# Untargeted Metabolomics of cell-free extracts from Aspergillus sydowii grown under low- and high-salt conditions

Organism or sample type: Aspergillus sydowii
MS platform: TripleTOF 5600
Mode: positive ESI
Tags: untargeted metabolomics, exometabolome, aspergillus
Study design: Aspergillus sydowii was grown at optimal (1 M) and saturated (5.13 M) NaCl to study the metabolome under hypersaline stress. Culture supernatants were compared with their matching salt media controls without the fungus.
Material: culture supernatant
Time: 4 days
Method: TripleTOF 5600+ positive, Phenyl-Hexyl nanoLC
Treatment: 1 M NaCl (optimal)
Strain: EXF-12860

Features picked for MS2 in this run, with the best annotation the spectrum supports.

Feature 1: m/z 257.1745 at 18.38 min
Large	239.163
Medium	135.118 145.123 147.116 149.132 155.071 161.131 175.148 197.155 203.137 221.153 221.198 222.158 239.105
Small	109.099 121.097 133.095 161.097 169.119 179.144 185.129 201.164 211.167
Ion C14H25O4+, likely [M+H]+ of C14H24O4; structure open. (p = 0.82).
Assigned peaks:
  239.163 C14H23O3+ (loss of H2O)
  221.153 C14H21O2+ (loss of 2 H2O)
  197.155 C12H21O2+ (loss of C2H4O2)
  179.144 C12H19O+ (loss of C2H6O3)
  175.148 C13H19+ (loss of CH6O4)
  161.131 C12H17+ (loss of C2H8O4)
  155.071 C8H11O3+
  149.132 C11H17+
  147.116 C11H15+
  145.123 C8H17O2+
  135.118 C10H15+

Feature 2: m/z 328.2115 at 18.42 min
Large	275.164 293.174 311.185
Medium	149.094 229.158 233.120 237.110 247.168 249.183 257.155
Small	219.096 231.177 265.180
Ion C17H30NO5+, likely [M+NH4]+ of C17H26O5; structure open. (p = 0.95).
Assigned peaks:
  311.185 C17H27O5+ (loss of NH3)
  293.174 C17H25O4+ (loss of H2O + NH3)
  275.164 C17H23O3+ (loss of 2 H2O + NH3)
  257.155 C17H21O2+ (loss of H9NO3)
  249.183 C16H25O2+ (loss of CH5NO3)
  247.168 C16H23O2+ (loss of CH7NO3)
  231.177 C16H23O+ (loss of CH7NO4)
  229.158 C16H21O+ (loss of CH9NO4)

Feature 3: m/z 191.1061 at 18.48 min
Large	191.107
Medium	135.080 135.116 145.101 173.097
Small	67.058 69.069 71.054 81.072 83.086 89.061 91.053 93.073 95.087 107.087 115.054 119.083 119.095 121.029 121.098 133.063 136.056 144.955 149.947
Ion formula C12H15O2+; adduct and structure open. (p = 1.00).
Assigned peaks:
  191.107 precursor
  173.097 C12H13O+ (loss of H2O)
  145.101 C11H13+ (loss of CH2O2)
  135.116 C10H15+ (loss of C2O2)
  135.080 C9H11O+ (loss of C3H4O)
  107.087 C8H11+ (loss of C4H4O2)
  95.087 C7H11+ (loss of C5H4O2)
  91.053 C7H7+
  83.086 C6H11+
  81.072 C6H9+
  69.069 C5H9+

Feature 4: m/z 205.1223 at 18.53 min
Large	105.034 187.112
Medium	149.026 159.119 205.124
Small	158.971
Ion formula C13H17O2+; adduct and structure open. Likely class: Organooxygen compounds. (p = 1.00).
Assigned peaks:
  205.124 precursor
  187.112 C13H15O+ (loss of H2O)
  159.119 C12H15+ (loss of CH2O2)
  105.034 C7H5O+

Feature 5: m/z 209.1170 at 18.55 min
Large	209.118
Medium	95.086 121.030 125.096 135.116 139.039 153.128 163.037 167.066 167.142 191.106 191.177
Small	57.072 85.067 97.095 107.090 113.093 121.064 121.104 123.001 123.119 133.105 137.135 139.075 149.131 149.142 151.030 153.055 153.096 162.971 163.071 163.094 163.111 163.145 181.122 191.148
Ion formula C12H17O3+; adduct and structure open. (p = 0.99).
Assigned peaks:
  209.118 precursor
  191.106 C12H15O2+ (loss of H2O)
  181.122 C11H17O2+ (loss of CO)
  163.111 C11H15O+ (loss of CH2O2)
  153.128 C10H17O+ (loss of C2O2)
  153.055 C8H9O3+ (loss of C4H8)
  139.075 C8H11O2+ (loss of C4H6O)
  139.039 C7H7O3+ (loss of C5H10)
  135.116 C10H15+ (loss of C2H2O3)
  125.096 C8H13O+ (loss of C4H4O2)
  123.119 C9H15+ (loss of C3H2O3)
  121.064 C8H9O+ (loss of C4H8O2)
  121.030 C7H5O2+ (loss of C5H12O)
  95.086 C7H11+

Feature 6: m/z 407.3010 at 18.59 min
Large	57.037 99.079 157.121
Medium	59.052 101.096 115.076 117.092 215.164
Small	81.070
Ion C21H43O7+, likely [M+H]+ of C21H42O7; structure open. Likely class: Organooxygen compounds. (p = 0.94).
Assigned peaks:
  215.164 C12H23O3+
  157.121 C9H17O2+
  117.092 C6H13O2+
  115.076 C6H11O2+
  101.096 C6H13O+
  81.070 C6H9+
Possible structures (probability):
  C=CCOCC(C)OCC(C)OCC(C)OCC(C)OCC(C)OCC(C)O as [M+H]+: 45%
  PPG (7), CC(O)COC(C)COC(C)COC(C)COC(C)COC(C)COC(C)CO as [M+H-H2O]+: 15%
  C=CCOC(C)COC(C)COC(C)COC(C)COC(C)COC(C)CO as [M+H]+ (in silico): 4%
  other: 36%

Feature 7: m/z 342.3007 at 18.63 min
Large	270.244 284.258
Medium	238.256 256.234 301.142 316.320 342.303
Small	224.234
Ion C20H40NO3+, likely [M+H]+ of C20H39NO3; structure open. (p = 0.97).
Assigned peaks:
  342.303 precursor
  284.258 C17H34NO2+ (loss of C3H6O)
  270.244 C16H32NO2+ (loss of C4H8O)
  238.256 C16H32N+

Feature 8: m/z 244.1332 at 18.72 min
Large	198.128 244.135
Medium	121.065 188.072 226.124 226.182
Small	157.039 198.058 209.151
Ion formula C15H18NO2+; adduct and structure open. (p = 0.97).
Assigned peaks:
  244.135 precursor
  226.124 C15H16NO+ (loss of H2O)
  198.128 C14H16N+ (loss of CH2O2)
  188.072 C11H10NO2+ (loss of C4H8)
  121.065 C8H9O+

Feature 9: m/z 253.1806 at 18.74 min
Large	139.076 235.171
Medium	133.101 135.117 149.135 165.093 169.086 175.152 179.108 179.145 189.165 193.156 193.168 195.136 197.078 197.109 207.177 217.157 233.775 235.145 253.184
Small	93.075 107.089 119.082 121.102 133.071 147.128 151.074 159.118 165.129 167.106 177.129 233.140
Ion C15H25O3+, likely [M+H]+ of C15H24O3; structure open. (p = 0.93).
Assigned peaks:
  235.171 C15H23O2+ (loss of H2O)
  217.157 C15H21O+ (loss of 2 H2O)
  189.165 C14H21+ (loss of CH2O2 + H2O)
  179.108 C11H15O2+ (loss of C4H10O)
  169.086 C9H13O3+ (loss of C6H12)
  165.093 C10H13O2+ (loss of C5H12O)
  159.118 C12H15+ (loss of C3H10O3)
  151.074 C9H11O2+
  139.076 C8H11O2+
  135.117 C10H15+
  133.101 C10H13+

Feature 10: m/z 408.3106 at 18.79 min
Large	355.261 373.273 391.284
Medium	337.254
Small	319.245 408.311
[M+NH4]+ of C24H38O4. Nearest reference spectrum 12-Ketolithocholic acid, CC(CCC(=O)O)C1CCC2C3CCC4CC(O)CCC4(C)C3CC(=O)C12C; the fit is partial, so an isomer is as likely. Belongs to Lipids and lipid-like molecules > Steroids and steroid derivatives.
Assigned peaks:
  408.311 precursor
  391.284 C24H39O4+ (loss of NH3)
  373.273 C24H37O3+ (loss of H2O + NH3)
  355.261 C24H35O2+ (loss of 2 H2O + NH3)
  337.254 C24H33O+ (loss of H9NO3)

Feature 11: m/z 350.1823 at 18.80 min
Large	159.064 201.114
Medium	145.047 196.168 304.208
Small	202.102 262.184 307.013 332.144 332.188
Not annotated.

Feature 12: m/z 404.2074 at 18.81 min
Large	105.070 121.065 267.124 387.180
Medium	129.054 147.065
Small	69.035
Ion C22H30NO6+, likely [M+NH4]+ of C22H26O6; structure open. (p = 0.99).
Assigned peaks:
  387.180 C22H27O6+ (loss of NH3)
  267.124 C14H19O5+
  147.065 C6H11O4+
  129.054 C6H9O3+
  121.065 C8H9O+
  105.070 C8H9+
Possible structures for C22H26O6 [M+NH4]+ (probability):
  Cc1ccc(C2OC3COC(c4ccc(C)cc4)OC3C(C(O)CO)O2)cc1: 47%
  Cc1cccc(C2OC3COC(c4cccc(C)c4)OC3C(C(O)CO)O2)c1: 6%
  Cc1ccccc1C1OC2COC(c3ccccc3C)OC2C(C(O)CO)O1: 5%
  Cc1ccc(C2OCC(C3OC(c4ccc(C)cc4)OC3C(O)CO)O2)cc1: 4%
  other: 38%

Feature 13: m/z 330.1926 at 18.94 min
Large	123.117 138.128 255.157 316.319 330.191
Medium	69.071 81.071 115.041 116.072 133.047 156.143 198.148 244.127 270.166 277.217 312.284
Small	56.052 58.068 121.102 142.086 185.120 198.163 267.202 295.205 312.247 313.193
Ion C16H28NO6+, likely [M+H]+ of C16H27NO6; structure open. (p = 0.96).
Assigned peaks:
  330.191 precursor
  255.157 C14H23O4+ (loss of C2H5NO2)
  198.148 C11H20NO2+
  138.128 C9H16N+
  123.117 C9H15+
  116.072 C5H10NO2+
  115.041 C5H7O3+
  81.071 C6H9+
  69.071 C5H9+

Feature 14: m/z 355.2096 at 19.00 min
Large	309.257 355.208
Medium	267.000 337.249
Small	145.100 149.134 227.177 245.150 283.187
Unknown.

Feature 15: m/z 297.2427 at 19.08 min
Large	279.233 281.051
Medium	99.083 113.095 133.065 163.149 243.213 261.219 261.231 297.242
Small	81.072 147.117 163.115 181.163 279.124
Ion formula C18H33O3+; adduct and structure open. (p = 1.00).
Assigned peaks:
  297.242 precursor
  279.233 C18H31O2+ (loss of H2O)
  243.213 C18H27+ (loss of 3 H2O)
  163.149 C12H19+
  133.065 C9H9O+
  113.095 C7H13O+

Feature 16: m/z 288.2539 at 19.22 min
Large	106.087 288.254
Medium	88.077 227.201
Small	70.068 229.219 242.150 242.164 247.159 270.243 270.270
C16H33NO3, seen as [M+H]+. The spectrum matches Lauryl diethanolamide, C(CO)N(CCO)C(=O)CCCCCCCCCCC (MSI level 2). Chain isomers are possible. Belongs to Lipids and lipid-like molecules > Fatty Acyls.
Assigned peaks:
  288.254 precursor
  270.243 C16H32NO2+ (loss of H2O)
  227.201 C14H27O2+ (loss of C2H7NO)
  106.087 C4H12NO2+
  88.077 C4H10NO+

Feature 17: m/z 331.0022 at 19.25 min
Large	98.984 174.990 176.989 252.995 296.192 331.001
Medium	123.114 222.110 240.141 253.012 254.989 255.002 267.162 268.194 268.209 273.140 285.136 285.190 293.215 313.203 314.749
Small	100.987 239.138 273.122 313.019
No annotation.

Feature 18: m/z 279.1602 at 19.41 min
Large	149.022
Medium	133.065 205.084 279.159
Ion C16H23O4+, likely [M+H]+ of C16H22O4; structure open. Likely class: Benzene and substituted derivatives. (p = 0.97).
Assigned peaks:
  279.159 precursor
  205.084 C12H13O3+ (loss of C4H10O)
  149.022 C8H5O3+
  133.065 C9H9O+
